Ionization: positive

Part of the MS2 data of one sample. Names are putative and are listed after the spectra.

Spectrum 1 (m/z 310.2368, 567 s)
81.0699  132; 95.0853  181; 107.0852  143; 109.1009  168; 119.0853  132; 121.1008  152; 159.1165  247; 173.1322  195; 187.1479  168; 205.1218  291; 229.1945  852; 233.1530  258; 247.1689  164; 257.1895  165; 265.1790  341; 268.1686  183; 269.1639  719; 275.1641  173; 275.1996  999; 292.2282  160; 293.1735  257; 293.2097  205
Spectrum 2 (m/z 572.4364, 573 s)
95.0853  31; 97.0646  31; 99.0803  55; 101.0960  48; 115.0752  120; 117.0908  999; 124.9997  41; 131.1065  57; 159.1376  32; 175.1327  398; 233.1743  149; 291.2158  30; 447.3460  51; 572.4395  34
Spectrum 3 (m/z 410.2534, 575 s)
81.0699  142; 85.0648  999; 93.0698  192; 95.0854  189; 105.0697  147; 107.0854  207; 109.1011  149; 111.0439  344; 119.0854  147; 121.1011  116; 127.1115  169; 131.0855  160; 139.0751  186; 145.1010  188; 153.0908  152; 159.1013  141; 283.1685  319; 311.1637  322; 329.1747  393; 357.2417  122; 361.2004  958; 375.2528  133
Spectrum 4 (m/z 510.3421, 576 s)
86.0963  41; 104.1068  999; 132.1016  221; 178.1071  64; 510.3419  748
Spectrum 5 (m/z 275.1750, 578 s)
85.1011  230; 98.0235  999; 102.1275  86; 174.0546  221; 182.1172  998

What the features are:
1 (310.2368): C18H32NO3+; most likely C18H28O3 as [M+NH4]+. No structure assigned.
Peaks: 81.0699 C6H9+; 95.0853 C7H11+; 107.0852 C8H11+; 109.1009 C8H13+; 119.0853 C9H11+ loss of C9H21NO3; 229.1945 C17H25+ loss of CH7NO3; 233.1530 C15H21O2+ loss of C3H11NO; 247.1689 C16H23O2+ loss of C2H9NO; 257.1895 C18H25O+ loss of 2 H2O + NH3; 265.1790 C16H25O3+ loss of C2H7N; 275.1996 C18H27O2+ loss of H2O + NH3; 293.2097 C18H29O3+ loss of NH3
2 (572.4364): C28H62NO10+; most likely C28H58O10 as [M+NH4]+. No structure assigned.
Structure candidates for C28H58O10 [M+NH4]+, most likely first: COCC(C)OCC(C)OCC(C)OCC(C)OCC(C)OCC(C)OCC(C)OCC(C)OCC(C)O, p=0.41; COC(C)COC(C)COC(C)COC(C)COC(C)COC(C)COC(C)COC(C)COC(C)CO, p=0.28; none of these, p=0.31
Peaks: 99.0803 C6H11O+; 101.0960 C6H13O+; 115.0752 C6H11O2+; 117.0908 C6H13O2+; 131.1065 C7H15O2+; 175.1327 C9H19O3+; 233.1743 C12H25O4+; 572.4395 C28H62NO10+ (precursor)
3 (410.2534): C22H36NO6+; most likely C22H32O6 as [M+NH4]+. No structure assigned.
Peaks: 81.0699 C6H9+; 85.0648 C5H9O+; 93.0698 C7H9+; 95.0854 C7H11+; 105.0697 C8H9+; 107.0854 C8H11+; 109.1011 C8H13+; 111.0439 C6H7O2+; 119.0854 C9H11+; 127.1115 C8H15O+; 131.0855 C10H11+; 139.0751 C8H11O2+; 153.0908 C9H13O2+; 159.1013 C8H15O3+; 283.1685 C19H23O2+ loss of C3H13NO4; 311.1637 C20H23O3+ loss of C2H13NO3; 329.1747 C20H25O4+ loss of C2H11NO2; 361.2004 C21H29O5+ loss of CH7NO
4 (510.3421): The ion is C28H48NO7+.
Peaks: 86.0963 C5H12N+; 104.1068 C5H14NO+; 132.1016 C6H14NO2+; 178.1071 C7H16NO4+; 510.3419 C28H48NO7+ (precursor)
5 (275.1750): C16H23N2O2+; most likely C16H22N2O2 as [M+H]+. No structure assigned.
Peaks: 85.1011 C6H13+ loss of C10H10N2O2; 98.0235 C4H4NO2+ loss of C12H19N; 102.1275 C6H16N+ loss of C10H7NO2; 174.0546 C10H8NO2+ loss of C6H15N; 182.1172 C10H16NO2+ loss of C6H7N
